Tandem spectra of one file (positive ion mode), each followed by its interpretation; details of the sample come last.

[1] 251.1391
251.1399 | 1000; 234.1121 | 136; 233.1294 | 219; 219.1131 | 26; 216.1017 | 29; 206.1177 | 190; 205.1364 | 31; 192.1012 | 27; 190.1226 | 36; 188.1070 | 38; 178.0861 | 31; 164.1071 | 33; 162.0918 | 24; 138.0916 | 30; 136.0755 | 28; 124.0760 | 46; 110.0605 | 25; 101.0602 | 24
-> The ion is C13H19N2O3+. Observed at 172 s.
Peak formulas, by exact mass: 251.1399 C13H19N2O3+ precursor | 233.1294 C13H17N2O2+ (H2O lost) | 219.1131 C12H15N2O2+ (CH4O lost) | 206.1177 C12H16NO2+ (CH3NO lost) | 190.1226 C12H16NO+ (CH3NO2 lost) | 188.1070 C12H14NO+ (CH5NO2 lost) | 178.0861 C10H12NO2+ (C3H7NO lost) | 164.1071 C10H14NO+ (C3H5NO2 lost) | 162.0918 C10H12NO+ (C3H7NO2 lost) | 138.0916 C8H12NO+ | 136.0755 C8H10NO+ | 124.0760 C7H10NO+ | 110.0605 C6H8NO+ | 101.0602 C5H9O2+

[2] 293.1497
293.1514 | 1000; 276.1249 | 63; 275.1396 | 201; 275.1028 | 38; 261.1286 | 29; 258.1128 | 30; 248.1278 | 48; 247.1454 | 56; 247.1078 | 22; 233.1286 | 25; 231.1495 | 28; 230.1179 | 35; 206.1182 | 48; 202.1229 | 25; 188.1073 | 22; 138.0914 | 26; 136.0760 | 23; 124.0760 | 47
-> The ion is C15H21N2O4+. Observed at 172 s.
Peak formulas, by exact mass: 293.1514 C15H21N2O4+ precursor | 276.1249 C15H18NO4+ (NH3 lost) | 275.1396 C15H19N2O3+ (H2O lost) | 258.1128 C15H16NO3+ (H2O + NH3 lost) | 247.1454 C14H19N2O2+ (CH2O2 lost) | 247.1078 C13H15N2O3+ (C2H6O lost) | 233.1286 C13H17N2O2+ (C2H4O2 lost) | 231.1495 C14H19N2O+ (CH2O3 lost) | 230.1179 C14H16NO2+ (CH5NO2 lost) | 206.1182 C12H16NO2+ (C3H5NO2 lost) | 202.1229 C13H16NO+ (C2H5NO3 lost) | 188.1073 C12H14NO+ | 138.0914 C8H12NO+ | 136.0760 C8H10NO+ | 124.0760 C7H10NO+

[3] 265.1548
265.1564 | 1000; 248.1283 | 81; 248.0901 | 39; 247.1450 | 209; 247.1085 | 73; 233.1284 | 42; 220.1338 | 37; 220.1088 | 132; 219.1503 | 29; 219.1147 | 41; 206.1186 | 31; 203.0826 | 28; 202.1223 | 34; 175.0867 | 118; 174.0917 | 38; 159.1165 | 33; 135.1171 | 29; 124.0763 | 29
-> The ion is C14H21N2O3+. Observed at 172 s.
Peak formulas, by exact mass: 265.1564 C14H21N2O3+ precursor | 248.1283 C14H18NO3+ (NH3 lost) | 247.1450 C14H19N2O2+ (H2O lost) | 233.1284 C13H17N2O2+ (CH4O lost) | 220.1338 C13H18NO2+ (CH3NO lost) | 219.1503 C13H19N2O+ (CH2O2 lost) | 206.1186 C12H16NO2+ (C2H5NO lost) | 203.0826 C11H11N2O2+ (C3H10O lost) | 175.0867 C10H11N2O+ (C4H10O2 lost) | 174.0917 C11H12NO+ (C3H9NO2 lost) | 159.1165 C12H15+ | 135.1171 C10H15+ | 124.0763 C7H10NO+

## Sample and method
Source given for the study: environmental samples
Mass spectrometer: Q Exactive
Study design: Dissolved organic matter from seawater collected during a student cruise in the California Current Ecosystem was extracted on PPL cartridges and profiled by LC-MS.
Material: seawater dissolved organic matter
Extract: solid-phase extraction, PPL cartridge
Setting: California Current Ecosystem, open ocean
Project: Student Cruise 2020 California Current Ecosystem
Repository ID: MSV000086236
